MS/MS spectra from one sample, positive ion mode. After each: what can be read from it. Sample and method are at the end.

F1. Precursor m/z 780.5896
279.2678/10
307.2989/10
364.2610/140
389.3046/311 C25H41O3+
390.2769/40
391.3207/93 C25H43O3+
392.2925/150
417.3362/354 C27H45O3+
512.3127/25 C27H47NO6P+
540.3452/25 C29H51NO6P+
639.5705/229 C43H75O3+
762.5801/26 C45H81NO6P+ (H2O lost)
778.1055/10
780.5904/999 C45H83NO7P+ precursor
Best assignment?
Likely formula C45H82NO7P ([M+H]+, ion C45H83NO7P+). Class: Glycerophospholipids. Estimated probability 0.99. Retention time: 450 s.

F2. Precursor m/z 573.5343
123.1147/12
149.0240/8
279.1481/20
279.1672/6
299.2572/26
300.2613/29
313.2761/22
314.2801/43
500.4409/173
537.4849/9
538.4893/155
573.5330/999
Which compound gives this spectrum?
No confident match or formula. Retention time: 452 s.

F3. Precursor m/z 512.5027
256.2628/142 C16H34NO+
274.2739/11 C16H36NO2+
283.2629/142 C18H35O2+
510.8706/8
512.5024/999 C32H66NO3+ precursor
Identity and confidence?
Composition C32H66NO3+; not identified further. Estimated probability 1.00. Retention time: 450 s.

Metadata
Organism or sample type: Mus musculus
Genotype: wild type
Method: QTOF positive mode
Material: macrophages
Data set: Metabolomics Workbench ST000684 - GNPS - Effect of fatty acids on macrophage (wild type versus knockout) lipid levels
